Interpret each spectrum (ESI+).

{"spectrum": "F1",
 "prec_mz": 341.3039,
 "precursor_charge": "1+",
 "peaks": [[55.0541, 9.2, "C4H7+"], [57.0335, 43.1, "C3H5O+"], [57.0697, 100.0, "C4H9+"], [58.0362, 5.2], [58.0732, 6.0], [67.0545, 5.3, "C5H7+"], [69.0699, 15.5, "C5H9+"], [71.0861, 45.4, "C5H11+"], [72.0883, 7.0], [81.0697, 12.0, "C6H9+"], [83.0854, 8.4, "C6H11+"], [85.1019, 11.0, "C6H13+"], [95.0865, 23.1], [97.1010, 15.7, "C7H13+"], [109.1002, 6.5, "C8H13+"], [110.1065, 6.5], [121.0984, 5.4], [123.1170, 5.5, "C9H15+"], [127.1498, 5.1], [267.2667, 6.7, "C18H35O+ loss of C3H6O2"], [285.2801, 16.0], [341.3045, 91.8, "C21H41O3+ (precursor)"]]}
Result: The ion is C21H41O3+. Eluted at 26.3 min.

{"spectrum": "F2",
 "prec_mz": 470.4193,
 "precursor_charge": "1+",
 "peaks": [[45.0378, 7.1], [57.0344, 7.3], [57.0706, 8.7, "C4H9+"], [79.0541, 7.4, "C6H7+"], [81.0676, 5.5], [85.1014, 6.1, "C6H13+"], [88.0749, 10.1, "C4H10NO+"], [109.0590, 7.1], [131.0715, 6.4], [137.8241, 7.4], [147.0438, 5.7], [187.0365, 9.9], [210.9299, 7.4], [226.2154, 10.1, "C14H28NO+"], [227.1971, 5.7], [270.1599, 10.1], [270.2422, 100.0, "C16H32NO2+"], [271.2476, 19.5], [288.2535, 13.1, "C16H34NO3+"], [405.2214, 6.7], [453.4001, 7.4], [470.4182, 11.8, "C28H56NO4+ (precursor)"]]}
Result: The ion is C28H56NO4+. Eluted at 26.0 min.

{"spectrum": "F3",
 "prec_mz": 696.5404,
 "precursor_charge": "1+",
 "peaks": [[79.0525, 4.7], [83.0877, 3.9], [85.0267, 4.6], [96.1115, 3.7], [121.0995, 4.1], [127.0413, 4.8], [135.1191, 4.1], [220.2144, 3.2], [245.2227, 4.7], [250.2522, 9.8, "C17H32N+"], [262.2525, 100.0, "C18H32N+"], [262.2895, 4.0], [263.2562, 15.3], [272.2616, 4.0], [280.2659, 5.4], [504.4763, 3.8], [516.4751, 14.3, "C34H62NO2+"], [517.4792, 5.0], [518.4877, 3.2], [534.4874, 4.4, "C34H64NO3+"], [535.4957, 3.3], [696.5421, 42.0, "C40H74NO8+ (precursor)"]]}
Result: Ion C40H74NO8+, likely [M+H]+ of C40H73NO8; structure open. Likely class: Sphingolipids. Eluted at 26.1 min.

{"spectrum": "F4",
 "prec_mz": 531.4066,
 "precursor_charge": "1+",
 "peaks": [[55.0184, 11.6], [57.0342, 7.4], [57.0698, 49.5], [71.0861, 36.1, "C5H11+"], [73.0293, 22.2], [85.1016, 17.3, "C6H13+"], [97.0995, 9.3], [99.1162, 7.7, "C7H15+"], [104.9999, 100.0, "C3H5O2S+"], [107.0181, 6.8], [113.1320, 7.3, "C8H17+"], [119.0701, 8.2], [123.0107, 27.6, "C3H7O3S+"], [133.1022, 5.9], [159.0077, 6.2], [161.0639, 7.0], [169.1942, 21.6, "C12H25+"], [273.1840, 13.4, "C18H25O2+"], [345.2113, 25.7], [346.2146, 11.9], [371.2452, 7.3], [531.4048, 19.2, "C30H59O5S+ (precursor)"]]}
Result: Level 3: C30H58O5S | [M+H]+ | CCCCCCCCCCCCOC(=O)CCSCCC(=O)OCCCCCCC(O)CCCCC or isomer Chain isomers are possible. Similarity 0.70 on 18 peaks. Eluted at 25.9 min.

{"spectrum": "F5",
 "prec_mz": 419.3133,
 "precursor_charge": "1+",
 "peaks": [[45.0331, 3.7], [46.0649, 4.4], [52.9744, 6.2], [52.9884, 3.5], [55.0188, 4.8], [57.0701, 53.8, "C4H9+"], [71.0856, 57.7, "C5H11+"], [77.0069, 4.0], [81.0911, 3.4], [83.0838, 4.9], [85.1010, 39.6, "C6H13+"], [86.1035, 3.5], [115.0763, 3.5], [121.0277, 7.0, "C7H5O2+"], [121.0623, 3.7], [125.0926, 3.7], [127.1474, 33.6, "C9H19+"], [149.0230, 100.0, "C8H5O3+"], [150.0263, 13.3], [167.0339, 6.1, "C8H7O4+"], [239.1458, 4.0], [291.2663, 4.3, "C20H35O+"]]}
Result: Ion C26H43O4+; neutral C26H42O4, RDBE 6; structure open. Eluted at 26.6 min.

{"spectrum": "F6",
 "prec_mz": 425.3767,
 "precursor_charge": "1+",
 "peaks": [[55.0538, 15.8, "C4H7+"], [57.0714, 17.5], [81.0697, 21.4, "C6H9+"], [89.0583, 15.2], [93.0693, 20.5, "C7H9+"], [95.0845, 23.8, "C7H11+"], [97.1019, 19.5, "C7H13+"], [107.0864, 19.1], [109.1006, 100.0, "C8H13+"], [121.1003, 27.5, "C9H13+"], [123.1156, 28.3, "C9H15+"], [127.1128, 29.2], [133.0982, 15.0], [134.1016, 15.4], [135.1147, 20.7], [147.1135, 27.9], [165.0908, 16.4], [191.1777, 25.9, "C14H23+"], [193.1587, 15.0, "C13H21O+"], [226.2152, 41.5], [257.2294, 20.7], [425.3788, 45.0, "C30H49O+ (precursor)"]]}
Result: The ion is C30H49O+. Eluted at 26.7 min.
Chance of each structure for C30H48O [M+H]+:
  Lupenone, C=C(C)C1CCC2(C)CCC3(C)C(CCC4C5(C)CCC(=O)C(C)(C)C5CCC43C)C12 0.07
  CC(C)C1=C2CCC3(C)C(CCC4C5C6OCC5(CCC6(C)C)CCC43C)C2(C)CC1 0.04
  none of these 0.89

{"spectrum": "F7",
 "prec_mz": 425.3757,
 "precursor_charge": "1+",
 "peaks": [[67.0539, 19.4, "C5H7+"], [69.0690, 24.9, "C5H9+"], [81.0690, 22.7, "C6H9+"], [83.0849, 16.5, "C6H11+"], [87.0259, 17.7], [95.0843, 39.7, "C7H11+"], [105.0695, 29.6, "C8H9+"], [107.0849, 17.7, "C8H11+"], [109.1012, 100.0, "C8H13+"], [119.0503, 20.1], [121.1030, 15.7], [135.1158, 38.9, "C10H15+"], [137.1318, 27.6, "C10H17+"], [147.1168, 19.0, "C11H15+"], [149.1321, 28.3, "C11H17+"], [165.0896, 26.0], [173.1342, 18.1], [203.1772, 17.4], [226.2162, 21.4], [239.1482, 24.5], [407.3648, 35.6, "C30H47+ loss of H2O"], [425.3736, 28.9, "C30H49O+ (precursor)"]]}
Result: The ion is C30H49O+. Eluted at 26.7 min.

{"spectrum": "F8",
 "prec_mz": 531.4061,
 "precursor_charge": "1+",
 "peaks": [[57.0693, 25.1], [71.0854, 24.6, "C5H11+"], [73.0286, 27.7, "C3H5O2+"], [77.0056, 3.0, "C2H5OS+"], [83.0841, 4.5], [85.1005, 26.6, "C6H13+"], [87.0052, 2.8], [95.0846, 3.7], [99.1162, 4.1, "C7H15+"], [105.0000, 100.0, "C3H5O2S+"], [106.0033, 3.7], [107.0158, 4.5], [111.1171, 7.4, "C8H15+"], [123.0101, 20.0, "C3H7O3S+"], [124.0137, 4.3], [177.0525, 4.8], [250.1770, 3.9], [273.1873, 11.2, "C15H29O2S+"], [274.1964, 3.5], [291.1988, 14.4, "C15H31O3S+"], [345.2108, 17.1], [531.4043, 14.6, "C30H59O5S+ (precursor)"]]}
Result: Level 3: C30H58O5S | [M+H]+ | CCCCCCCCCCCCOC(=O)CCSCCC(=O)OCCCCCCC(O)CCCCC or isomer The spectrum does not place double bonds or branches. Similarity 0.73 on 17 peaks. Eluted at 25.7 min.

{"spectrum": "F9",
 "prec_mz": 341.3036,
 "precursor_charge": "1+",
 "peaks": [[55.0537, 5.4, "C4H7+"], [57.0337, 22.4, "C3H5O+"], [57.0700, 100.0, "C4H9+"], [58.0728, 4.7], [67.0546, 9.4, "C5H7+"], [69.0697, 3.8], [71.0858, 41.6, "C5H11+"], [72.0896, 4.3], [81.0692, 12.4, "C6H9+"], [83.0858, 13.5, "C6H11+"], [85.1018, 18.5, "C6H13+"], [86.1034, 3.6], [95.0851, 20.9, "C7H11+"], [97.1002, 4.3, "C7H13+"], [98.1037, 4.1], [99.1171, 6.9, "C7H15+"], [103.0755, 5.8, "C5H11O2+"], [109.1005, 12.2, "C8H13+"], [111.1154, 5.2], [285.2799, 3.6], [286.2789, 4.4], [341.3035, 75.8, "C21H41O3+ (precursor)"]]}
Result: The ion is C21H41O3+. Likely class: Glycerolipids. Eluted at 26.3 min.

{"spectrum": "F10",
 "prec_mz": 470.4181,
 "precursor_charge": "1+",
 "peaks": [[45.0337, 7.1, "C2H5O+"], [54.9083, 6.9], [57.0702, 18.5, "C4H9+"], [67.0671, 8.0], [69.0699, 6.5, "C5H9+"], [88.0777, 7.1], [96.0870, 5.9], [97.1016, 8.9, "C7H13+"], [106.0852, 13.7, "C4H12NO2+"], [109.1004, 5.7, "C8H13+"], [123.1243, 9.3], [141.0276, 8.1], [142.0851, 6.3, "C7H12NO2+"], [173.0938, 11.6], [205.1200, 8.0], [226.2156, 10.5, "C14H28NO+"], [227.2007, 16.8, "C14H27O2+"], [228.2066, 5.9], [270.2421, 100.0, "C16H32NO2+"], [271.2462, 10.1], [281.0817, 7.7], [283.1743, 11.1]]}
Result: The ion is C28H56NO4+. Eluted at 26.2 min.
Chance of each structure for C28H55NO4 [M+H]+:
  2-[dodecanoyl(2-hydroxyethyl)amino]ethyl dodecanoate, CCCCCCCCCCCC(=O)OCCN(CCO)C(=O)CCCCCCCCCCC 0.15
  none of these 0.85

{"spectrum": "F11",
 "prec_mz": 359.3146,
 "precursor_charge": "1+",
 "peaks": [[57.0699, 100.0, "C4H9+"], [58.0741, 7.2], [60.0025, 7.6], [69.0702, 13.0, "C5H9+"], [71.0859, 37.6, "C5H11+"], [78.9842, 10.2], [81.0709, 23.0], [83.0855, 11.2, "C6H11+"], [85.1010, 36.1, "C6H13+"], [95.0858, 25.0, "C7H11+"], [96.0879, 8.5], [97.1005, 22.4, "C7H13+"], [99.1159, 21.4, "C7H15+"], [109.0999, 38.5, "C8H13+"], [111.1154, 12.8], [113.1304, 7.0], [123.1167, 23.0, "C9H15+"], [137.1311, 22.4, "C10H17+"], [151.1487, 17.4, "C11H19+"], [267.2692, 13.4, "C18H35O+ loss of C3H8O3"], [285.2741, 18.1], [341.3053, 49.7, "C21H41O3+ loss of H2O"]]}
Result: Tentative: MG 18:0 (C21H42O4, [M+H]+). Eluted at 26.3 min.

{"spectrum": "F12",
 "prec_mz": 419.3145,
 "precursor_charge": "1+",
 "peaks": [[57.0701, 49.1, "C4H9+"], [65.0383, 2.6], [69.0710, 3.0], [71.0411, 2.8], [71.0854, 73.7, "C5H11+"], [72.0894, 3.8], [79.0534, 2.9], [81.0681, 2.6], [83.0851, 3.3], [85.0501, 3.8], [85.1010, 59.2, "C6H13+"], [94.0727, 2.5], [115.8366, 2.5], [121.0278, 2.8], [121.1012, 2.6], [127.1469, 28.2, "C9H19+"], [130.9785, 2.5], [149.0230, 100.0, "C8H5O3+"], [150.0260, 12.3], [151.0291, 2.3], [154.9625, 2.7], [167.0322, 14.2]]}
Result: Level 4: C26H42O4 | [M+H]+. Eluted at 26.7 min.

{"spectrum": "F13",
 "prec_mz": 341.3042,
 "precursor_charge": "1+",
 "peaks": [[53.9824, 11.5], [55.0529, 9.5], [57.0339, 34.4, "C3H5O+"], [57.0705, 100.0, "C4H9+"], [67.0569, 11.1], [69.0689, 15.6, "C5H9+"], [71.0862, 28.3, "C5H11+"], [72.9588, 9.5], [76.0759, 9.3], [83.0853, 11.1, "C6H11+"], [85.0999, 49.3], [86.0587, 10.9], [87.0443, 11.1, "C4H7O2+"], [95.0842, 27.6], [97.0999, 17.2, "C7H13+"], [109.1013, 26.0, "C8H13+"], [113.1329, 10.0, "C8H17+"], [119.0845, 11.1, "C9H11+"], [133.1009, 12.7, "C10H13+"], [267.2632, 10.0], [285.2778, 29.6, "C18H37O2+ loss of C3H4O"], [341.3055, 93.9, "C21H41O3+ (precursor)"]]}
Result: The ion is C21H41O3+. Eluted at 26.3 min.

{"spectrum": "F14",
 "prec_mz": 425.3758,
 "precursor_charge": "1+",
 "peaks": [[57.0696, 11.6, "C4H9+"], [81.0703, 13.7, "C6H9+"], [93.0675, 19.4], [95.0866, 28.6], [101.0426, 21.6], [105.0697, 22.9, "C8H9+"], [109.0998, 100.0, "C8H13+"], [119.0832, 23.5], [121.1015, 48.9, "C9H13+"], [133.1016, 24.7, "C10H13+"], [135.1154, 32.5], [137.1313, 18.0, "C10H17+"], [139.1111, 17.0, "C9H15O+"], [147.1176, 15.2], [149.1330, 15.2, "C11H17+"], [165.0896, 21.7], [177.1650, 14.1], [191.1838, 17.5], [215.1799, 11.9, "C16H23+"], [226.2140, 39.4], [407.3686, 25.8, "C30H47+ loss of H2O"], [425.3779, 24.0, "C30H49O+ (precursor)"]]}
Result: The ion is C30H49O+. Eluted at 26.7 min.
Chance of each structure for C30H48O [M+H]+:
  Lupenone, C=C(C)C1CCC2(C)CCC3(C)C(CCC4C5(C)CCC(=O)C(C)(C)C5CCC43C)C12 0.12
  Taraxasterone, C=C1CCC2(C)CCC3(C)C(CCC4C5(C)CCC(=O)C(C)(C)C5CCC43C)C2C1C 0.04
  21-Hopen-3-one, CC(C)=C1CCC2(C)C1CCC1(C)C2CCC2C3(C)CCC(=O)C(C)(C)C3CCC21C 0.04
  none of these 0.80

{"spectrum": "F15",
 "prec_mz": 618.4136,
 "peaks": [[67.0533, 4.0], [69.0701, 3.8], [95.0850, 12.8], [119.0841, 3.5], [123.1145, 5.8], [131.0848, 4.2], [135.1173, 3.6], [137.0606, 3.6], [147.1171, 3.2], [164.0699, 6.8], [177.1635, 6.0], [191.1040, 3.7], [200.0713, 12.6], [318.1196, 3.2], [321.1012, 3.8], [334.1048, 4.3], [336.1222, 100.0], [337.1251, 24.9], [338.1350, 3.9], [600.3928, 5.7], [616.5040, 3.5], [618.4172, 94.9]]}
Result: Not annotated. Eluted at 26.4 min.

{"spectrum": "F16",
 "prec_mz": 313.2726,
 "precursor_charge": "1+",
 "peaks": [[54.9109, 6.0], [57.0339, 50.4, "C3H5O+"], [57.0697, 100.0, "C4H9+"], [58.0382, 6.8], [58.0718, 6.0], [69.0700, 19.7, "C5H9+"], [71.0855, 59.1, "C5H11+"], [72.0886, 7.6], [73.0622, 7.2], [81.0705, 26.9, "C6H9+"], [85.1007, 28.7, "C6H13+"], [89.0603, 10.2], [95.0853, 24.5, "C7H11+"], [97.0999, 14.7, "C7H13+"], [109.1009, 7.5, "C8H13+"], [111.0831, 6.4], [111.1205, 6.7], [123.1164, 13.2, "C9H15+"], [149.1299, 7.6], [239.2356, 8.6, "C16H31O+ loss of C3H6O2"], [257.2425, 12.5], [313.2739, 61.8, "C19H37O3+ (precursor)"]]}
Result: The ion is C19H37O3+. Eluted at 26.0 min.

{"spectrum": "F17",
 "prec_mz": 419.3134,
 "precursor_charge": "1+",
 "peaks": [[45.0349, 6.7], [47.9731, 7.6], [57.0714, 18.0], [58.0768, 10.7], [71.0854, 8.0, "C5H11+"], [73.0276, 9.8, "C3H5O2+"], [73.0929, 7.4], [85.1023, 15.7], [99.0455, 7.2], [107.0853, 7.0, "C8H11+"], [133.0988, 6.1], [136.0210, 9.1], [149.0224, 100.0, "C8H5O3+"], [149.0956, 7.0, "C10H13O+"], [150.0558, 7.2], [153.0521, 16.7], [165.0682, 6.7], [177.1142, 6.3], [191.1066, 6.9, "C12H15O2+"], [361.0304, 6.3], [407.1758, 6.5], [417.3669, 6.5]]}
Result: The ion is C26H43O4+. Eluted at 25.8 min.
Chance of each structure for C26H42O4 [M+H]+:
  Diisononyl phthalate, CC(C)CCCCCCOC(=O)c1ccccc1C(=O)OCCCCCCC(C)C 0.07
  Maxacalcitol, C=C1C(=CC=C2CCCC3(C)C2CCC3C(C)OCCC(C)(C)O)CC(O)CC1O 0.07
  CCCC(C)(C)CCCOC(=O)c1ccccc1C(=O)OCCCC(C)CC(C)C 0.05
  bis(4,5-dimethylheptyl) benzene-1,2-dicarboxylate, CCC(C)C(C)CCCOC(=O)c1ccccc1C(=O)OCCCC(C)C(C)CC 0.05
  CC(C)CCCCCCCCCCCCOC(=O)c1ccccc1C(=O)OC(C)C 0.04
  none of these 0.72

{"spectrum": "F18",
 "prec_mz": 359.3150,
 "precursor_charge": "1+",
 "peaks": [[55.0538, 7.1, "C4H7+"], [57.0331, 15.7, "C3H5O+"], [57.0700, 100.0, "C4H9+"], [67.0544, 25.9, "C5H7+"], [71.0856, 57.1, "C5H11+"], [75.0443, 15.6, "C3H7O2+"], [81.0695, 13.2, "C6H9+"], [83.0851, 21.2, "C6H11+"], [85.1012, 29.2, "C6H13+"], [88.0245, 6.6], [95.0852, 48.0, "C7H11+"], [96.0885, 7.3], [97.1023, 11.5], [99.1174, 14.9, "C7H15+"], [109.1011, 19.9, "C8H13+"], [111.1165, 25.0, "C8H15+"], [116.0527, 16.5], [123.1142, 11.2], [267.2661, 31.7, "C18H35O+ loss of C3H8O3"], [285.2822, 6.7], [341.3044, 33.7, "C21H41O3+ loss of H2O"], [342.3087, 8.2]]}
Result: [M+H]+ of C21H42O4. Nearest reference: MG 18:0; the fit is partial. Eluted at 26.3 min.

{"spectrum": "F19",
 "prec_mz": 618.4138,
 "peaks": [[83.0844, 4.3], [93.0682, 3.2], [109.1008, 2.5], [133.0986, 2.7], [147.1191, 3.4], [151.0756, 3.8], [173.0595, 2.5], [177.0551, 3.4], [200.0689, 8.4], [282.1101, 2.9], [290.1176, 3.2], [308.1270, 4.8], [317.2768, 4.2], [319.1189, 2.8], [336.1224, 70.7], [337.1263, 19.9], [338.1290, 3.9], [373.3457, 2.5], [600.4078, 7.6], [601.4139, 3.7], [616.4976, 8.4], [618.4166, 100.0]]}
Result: No annotation. Eluted at 26.6 min.

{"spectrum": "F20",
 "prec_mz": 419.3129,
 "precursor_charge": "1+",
 "peaks": [[57.0692, 51.6, "C4H9+"], [72.0892, 21.4], [85.1007, 11.2, "C6H13+"], [91.0526, 8.1], [125.0612, 18.2], [136.0881, 7.3], [141.0556, 30.5], [148.9138, 13.8], [149.0232, 100.0, "C8H5O3+"], [150.0270, 7.3], [153.0568, 32.3], [177.0769, 8.1], [177.1621, 8.6], [191.0843, 13.8, "C15H11+"], [215.1350, 9.1], [244.2118, 7.3], [245.2275, 7.0], [253.2011, 9.1], [267.1426, 8.9], [333.8193, 8.9], [364.1768, 10.7], [417.3718, 8.9]]}
Result: Ion C26H43O4+, likely [M+H]+ of C26H42O4; structure open. Likely class: Benzene and substituted derivatives. Eluted at 26.0 min.
Chance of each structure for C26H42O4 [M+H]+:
  Diisononyl phthalate, CC(C)CCCCCCOC(=O)c1ccccc1C(=O)OCCCCCCC(C)C 0.07
  2-(16-methylheptadecoxycarbonyl)benzoic acid, CC(C)CCCCCCCCCCCCCCCOC(=O)c1ccccc1C(=O)O 0.04
  Octyl decyl phthalate, CCCCCCCCCCOC(=O)c1ccccc1C(=O)OCCCCCCCC 0.03
  none of these 0.86

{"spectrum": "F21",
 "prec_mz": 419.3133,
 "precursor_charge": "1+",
 "peaks": [[45.0329, 6.5], [57.0700, 41.9, "C4H9+"], [67.0545, 2.7], [71.0855, 44.7, "C5H11+"], [72.0902, 5.8], [85.1019, 33.0, "C6H13+"], [109.0995, 3.3], [121.0329, 3.2], [127.1199, 4.1], [127.1483, 9.2, "C9H19+"], [137.0589, 4.6], [149.0238, 100.0, "C8H5O3+"], [149.0462, 3.5], [150.0280, 5.2], [151.0277, 3.8], [153.0568, 5.2], [159.0835, 2.7], [165.1294, 4.3], [167.0342, 15.1, "C8H7O4+"], [168.0286, 3.2], [174.1211, 3.7], [264.2447, 3.6]]}
Result: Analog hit: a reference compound | CC(CC(=O)OCC=CCO)C1CCC2C3CCC4CC(O)CCC4(C)C3CCC12C | [M+H]+ | delta -14.0157 | -CH2. So [M+H]+ of C26H42O4. The scaffold is a hypothesis. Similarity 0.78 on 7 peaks. Eluted at 26.6 min.

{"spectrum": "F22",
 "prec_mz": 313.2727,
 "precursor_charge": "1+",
 "peaks": [[57.0341, 30.7, "C3H5O+"], [57.0706, 100.0, "C4H9+"], [67.0547, 8.9, "C5H7+"], [69.0674, 9.9], [71.0848, 44.7, "C5H11+"], [80.0618, 5.8], [81.0682, 7.0], [83.0832, 14.8], [85.1013, 18.3, "C6H13+"], [95.0854, 37.0, "C7H11+"], [97.0168, 4.4], [107.0847, 5.1, "C8H11+"], [109.0995, 9.2], [111.1155, 13.6, "C8H15+"], [113.1329, 7.5, "C8H17+"], [117.0900, 10.1, "C6H13O2+"], [123.1167, 5.7, "C9H15+"], [131.1072, 10.2, "C7H15O2+"], [139.1104, 7.6, "C9H15O+"], [257.2554, 7.6], [275.2572, 4.6, "C16H35O3+ loss of C3H2"], [313.2724, 48.9, "C19H37O3+ (precursor)"]]}
Result: The ion is C19H37O3+. Eluted at 26.0 min.

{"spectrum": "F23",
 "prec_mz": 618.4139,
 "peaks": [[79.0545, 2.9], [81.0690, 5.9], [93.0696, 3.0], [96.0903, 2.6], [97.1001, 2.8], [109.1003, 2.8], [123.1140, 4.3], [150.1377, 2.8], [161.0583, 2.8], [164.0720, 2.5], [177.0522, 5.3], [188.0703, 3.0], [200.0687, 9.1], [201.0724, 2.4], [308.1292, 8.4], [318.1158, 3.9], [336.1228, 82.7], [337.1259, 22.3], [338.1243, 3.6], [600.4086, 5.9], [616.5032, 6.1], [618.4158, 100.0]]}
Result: No annotation. Eluted at 26.6 min.

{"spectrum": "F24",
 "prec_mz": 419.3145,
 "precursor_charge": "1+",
 "peaks": [[55.0525, 2.0], [57.0702, 44.2, "C4H9+"], [69.0344, 2.6], [71.0855, 68.0, "C5H11+"], [72.0894, 6.8], [85.1005, 32.3, "C6H13+"], [86.1070, 2.9], [89.0608, 2.2], [103.0558, 2.2], [121.0279, 2.8, "C7H5O2+"], [127.1469, 16.5], [133.0860, 3.8], [133.1011, 2.1], [149.0224, 100.0, "C8H5O3+"], [150.0274, 8.8], [167.0345, 11.9], [167.0522, 2.2], [168.0349, 2.2], [201.9954, 2.0], [207.1264, 1.8], [245.0401, 2.3], [272.1271, 2.1]]}
Result: Level 3: C26H42O4 | [M+H]+ | Diisononyl phthalate or isomer | CC(C)CCCCCCOC(=O)c1ccccc1C(=O)OCCCCCCC(C)C The spectrum does not separate it from Maxacalcitol (C=C1C(=CC=C2CCCC3(C)C2CCC3C(C)OCCC(C)(C)O)CC(O)CC1O). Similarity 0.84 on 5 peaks. Eluted at 26.7 min.

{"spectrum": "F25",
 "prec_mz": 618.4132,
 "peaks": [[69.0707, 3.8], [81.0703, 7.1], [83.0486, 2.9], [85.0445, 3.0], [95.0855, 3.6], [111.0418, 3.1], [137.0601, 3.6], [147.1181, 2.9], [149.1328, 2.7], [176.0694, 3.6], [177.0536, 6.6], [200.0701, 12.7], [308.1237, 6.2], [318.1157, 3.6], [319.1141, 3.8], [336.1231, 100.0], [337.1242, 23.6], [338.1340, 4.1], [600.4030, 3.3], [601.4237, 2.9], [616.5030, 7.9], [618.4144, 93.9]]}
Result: Unknown. Eluted at 26.6 min.

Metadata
Organism: Nepenthes x ventrata
Mass spectrometer: Bruker Daltonics maXis series
This injection: treatment: fed Drosophila melanogaster; material: pitcher tissue; method: concentrated injection, positive mode; time: 72 h; extract: polar (methanol buffer)
Title: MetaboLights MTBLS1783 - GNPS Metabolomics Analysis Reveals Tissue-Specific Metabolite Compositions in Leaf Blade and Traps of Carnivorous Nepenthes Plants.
